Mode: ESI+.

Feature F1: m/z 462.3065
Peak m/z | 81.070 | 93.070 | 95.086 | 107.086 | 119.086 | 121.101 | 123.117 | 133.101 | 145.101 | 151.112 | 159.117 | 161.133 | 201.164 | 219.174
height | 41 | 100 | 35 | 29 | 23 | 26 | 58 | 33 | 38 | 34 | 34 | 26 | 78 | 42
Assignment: Level 3: related to the [M+NH4]+ ion of a known compound, CC(CCOC(=O)CCC(=O)O)CCC1(C)C(C)CCC2(C)C1CC(O)C(O)C2(C)O, with +O -CH2 (+1.9793 Da). Formula C23H40O8, [M+NH4]+. Treat the relationship as a lead only. RT 285 s.
Peak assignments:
- 81.070: C6H9+
- 93.070: C7H9+
- 95.086: C7H11+
- 107.086: C8H11+
- 119.086: C9H11+
- 121.101: C9H13+
- 123.117: C9H15+
- 133.101: C10H13+
- 145.101: C11H13+
- 151.112: C10H15O+
- 159.117: C12H15+
- 161.133: C12H17+
- 201.164: C15H21+

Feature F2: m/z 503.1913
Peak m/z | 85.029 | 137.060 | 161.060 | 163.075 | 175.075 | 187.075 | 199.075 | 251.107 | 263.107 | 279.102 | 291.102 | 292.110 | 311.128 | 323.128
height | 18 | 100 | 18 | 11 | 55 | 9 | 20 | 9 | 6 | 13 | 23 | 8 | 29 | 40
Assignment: The ion is C26H31O10+. RT 283 s.
Peak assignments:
- 85.029: C4H5O2+
- 137.060: C8H9O2+
- 161.060: C10H9O2+
- 163.075: C10H11O2+
- 175.075: C11H11O2+
- 187.075: C12H11O2+
- 199.075: C13H11O2+
- 251.107: C17H15O2+
- 263.107: C18H15O2+
- 279.102: C18H15O3+
- 291.102: C19H15O3+
- 311.128: C19H19O4+
- 323.128: C20H19O4+

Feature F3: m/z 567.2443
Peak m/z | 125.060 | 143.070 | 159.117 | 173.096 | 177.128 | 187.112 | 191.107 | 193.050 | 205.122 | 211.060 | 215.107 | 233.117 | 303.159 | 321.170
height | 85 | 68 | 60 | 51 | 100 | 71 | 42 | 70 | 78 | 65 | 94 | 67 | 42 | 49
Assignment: The ion is C28H39O12+. RT 284 s.
Peak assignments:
- 125.060: C7H9O2+
- 143.070: C7H11O3+
- 159.117: C12H15+
- 173.096: C12H13O+
- 177.128: C12H17O+
- 187.112: C13H15O+
- 191.107: C12H15O2+
- 193.050: C10H9O4+
- 205.122: C13H17O2+
- 211.060: C10H11O5+
- 215.107: C14H15O2+
- 233.117: C14H17O3+
- 303.159: C18H23O4+
- 321.170: C18H25O5+

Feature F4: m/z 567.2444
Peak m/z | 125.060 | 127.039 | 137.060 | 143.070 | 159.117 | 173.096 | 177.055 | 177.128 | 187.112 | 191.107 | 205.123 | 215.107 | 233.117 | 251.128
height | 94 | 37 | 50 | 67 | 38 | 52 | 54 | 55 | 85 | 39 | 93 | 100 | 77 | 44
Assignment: The ion is C28H39O12+. RT 285 s.
Peak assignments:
- 125.060: C7H9O2+
- 127.039: C6H7O3+
- 137.060: C8H9O2+
- 143.070: C7H11O3+
- 159.117: C12H15+
- 173.096: C12H13O+
- 177.055: C10H9O3+
- 177.128: C12H17O+
- 187.112: C13H15O+
- 191.107: C12H15O2+
- 205.123: C13H17O2+
- 215.107: C14H15O2+
- 233.117: C14H17O3+
- 251.128: C14H19O4+

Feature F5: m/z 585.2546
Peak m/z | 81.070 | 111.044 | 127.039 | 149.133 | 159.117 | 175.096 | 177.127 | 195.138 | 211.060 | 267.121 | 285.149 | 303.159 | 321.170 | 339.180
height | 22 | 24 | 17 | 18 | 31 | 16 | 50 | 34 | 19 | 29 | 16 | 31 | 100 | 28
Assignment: The ion is C28H41O13+. RT 283 s.
Peak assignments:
- 81.070: C6H9+
- 111.044: C6H7O2+
- 127.039: C6H7O3+
- 149.133: C11H17+
- 159.117: C12H15+
- 175.096: C8H15O4+
- 177.127: C12H17O+
- 195.138: C12H19O2+
- 211.060: C10H11O5+
- 285.149: C18H21O3+
- 303.159: C18H23O4+
- 321.170: C18H25O5+
- 339.180: C18H27O6+

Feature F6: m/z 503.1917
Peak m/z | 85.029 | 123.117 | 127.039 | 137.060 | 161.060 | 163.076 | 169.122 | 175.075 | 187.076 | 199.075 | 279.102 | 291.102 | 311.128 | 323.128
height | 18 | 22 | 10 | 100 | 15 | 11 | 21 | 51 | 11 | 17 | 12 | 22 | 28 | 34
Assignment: The ion is C26H31O10+. RT 285 s.
Peak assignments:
- 85.029: C4H5O2+
- 123.117: C9H15+
- 127.039: C6H7O3+
- 137.060: C8H9O2+
- 161.060: C10H9O2+
- 163.076: C10H11O2+
- 169.122: C10H17O2+
- 175.075: C11H11O2+
- 187.076: C12H11O2+
- 199.075: C13H11O2+
- 279.102: C18H15O3+
- 291.102: C19H15O3+
- 311.128: C19H19O4+
- 323.128: C20H19O4+

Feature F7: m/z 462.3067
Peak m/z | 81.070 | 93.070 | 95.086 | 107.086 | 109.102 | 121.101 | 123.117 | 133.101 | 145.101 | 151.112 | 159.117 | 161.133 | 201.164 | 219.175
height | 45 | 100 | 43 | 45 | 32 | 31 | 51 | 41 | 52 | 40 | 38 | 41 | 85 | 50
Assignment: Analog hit: a known compound | CC(CCOC(=O)CCC(=O)O)CCC1(C)C(C)CCC2(C)C1CC(O)C(O)C2(C)O | [M+NH4]+ | delta +1.9793 | +O -CH2. Likely C23H40O8, observed as [M+NH4]+. Treat the relationship as a lead only. RT 286 s.
Peak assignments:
- 81.070: C6H9+
- 93.070: C7H9+
- 95.086: C7H11+
- 107.086: C8H11+
- 109.102: C8H13+
- 121.101: C9H13+
- 123.117: C9H15+
- 133.101: C10H13+
- 145.101: C11H13+
- 151.112: C10H15O+
- 159.117: C12H15+
- 161.133: C12H17+
- 201.164: C15H21+

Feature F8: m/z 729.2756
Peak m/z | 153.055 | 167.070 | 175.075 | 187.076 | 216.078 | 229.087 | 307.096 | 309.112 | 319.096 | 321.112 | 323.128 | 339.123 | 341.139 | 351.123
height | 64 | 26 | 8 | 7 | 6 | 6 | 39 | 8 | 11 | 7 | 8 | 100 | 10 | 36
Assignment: The ion is C37H45O15+. RT 283 s.
Peak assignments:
- 153.055: C8H9O3+
- 167.070: C9H11O3+
- 175.075: C11H11O2+
- 187.076: C12H11O2+
- 229.087: C14H13O3+
- 307.096: C19H15O4+
- 319.096: C20H15O4+
- 321.112: C20H17O4+
- 323.128: C20H19O4+
- 339.123: C20H19O5+
- 341.139: C20H21O5+
- 351.123: C21H19O5+

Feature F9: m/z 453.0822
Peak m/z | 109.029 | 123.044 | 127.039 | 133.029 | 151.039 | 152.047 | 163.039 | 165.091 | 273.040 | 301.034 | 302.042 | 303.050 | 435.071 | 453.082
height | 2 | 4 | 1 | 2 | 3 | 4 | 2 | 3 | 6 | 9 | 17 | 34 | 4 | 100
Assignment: The ion is C23H17O10+. RT 286 s.
Peak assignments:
- 109.029: C6H5O2+
- 123.044: C7H7O2+
- 127.039: C6H7O3+
- 133.029: C8H5O2+
- 151.039: C8H7O3+
- 152.047: C8H8O3+•
- 163.039: C9H7O3+
- 273.040: C14H9O6+
- 301.034: C15H9O7+
- 302.042: C15H10O7+•
- 303.050: C15H11O7+
- 435.071: C23H15O9+
- 453.082: C23H17O10+ (precursor)

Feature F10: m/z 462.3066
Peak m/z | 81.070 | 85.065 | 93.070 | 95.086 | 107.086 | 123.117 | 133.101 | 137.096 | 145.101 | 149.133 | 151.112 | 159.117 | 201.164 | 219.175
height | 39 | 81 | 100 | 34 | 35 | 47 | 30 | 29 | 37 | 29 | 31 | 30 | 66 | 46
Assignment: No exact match. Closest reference: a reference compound, CC(CCOC(=O)CCC(=O)O)CCC1(C)C(C)CCC2(C)C1CC(O)C(O)C2(C)O ([M+NH4]+ 460.3269), shifted by +1.9793 (+O -CH2). Likely C23H40O8, observed as [M+NH4]+. The link is tentative. RT 282 s.
Peak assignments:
- 81.070: C6H9+
- 85.065: C5H9O+
- 93.070: C7H9+
- 95.086: C7H11+
- 107.086: C8H11+
- 123.117: C9H15+
- 133.101: C10H13+
- 137.096: C9H13O+
- 145.101: C11H13+
- 149.133: C11H17+
- 151.112: C10H15O+
- 159.117: C12H15+
- 201.164: C15H21+

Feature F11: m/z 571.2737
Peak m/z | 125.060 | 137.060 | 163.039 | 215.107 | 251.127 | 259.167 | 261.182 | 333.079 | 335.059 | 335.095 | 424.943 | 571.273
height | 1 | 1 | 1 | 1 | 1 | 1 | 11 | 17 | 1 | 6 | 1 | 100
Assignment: C26H44NaO12+; most likely C26H44O12 as [M+Na]+. No structure assigned. RT 286 s.
Peak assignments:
- 163.039: C9H7O3+
- 215.107: C14H15O2+
- 259.167: C15H24NaO2+
- 261.182: C15H26NaO2+
- 333.079: C11H18NaO10+
- 335.095: C11H20NaO10+
- 571.273: C26H44NaO12+ (precursor)

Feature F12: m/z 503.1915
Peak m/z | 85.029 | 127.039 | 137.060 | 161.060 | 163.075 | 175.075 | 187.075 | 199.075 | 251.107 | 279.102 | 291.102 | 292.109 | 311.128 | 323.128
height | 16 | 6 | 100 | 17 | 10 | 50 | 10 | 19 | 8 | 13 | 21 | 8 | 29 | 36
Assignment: The ion is C26H31O10+. RT 284 s.
Peak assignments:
- 85.029: C4H5O2+
- 127.039: C6H7O3+
- 137.060: C8H9O2+
- 161.060: C10H9O2+
- 163.075: C10H11O2+
- 175.075: C11H11O2+
- 187.075: C12H11O2+
- 199.075: C13H11O2+
- 251.107: C17H15O2+
- 279.102: C18H15O3+
- 291.102: C19H15O3+
- 311.128: C19H19O4+
- 323.128: C20H19O4+

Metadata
Organism or sample type: Forsythia
MS platform: Orbitrap Fusion
Setting: botanical garden, adult live plants
Material: leaf
Title: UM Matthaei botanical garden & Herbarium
Tags: Plant peptides
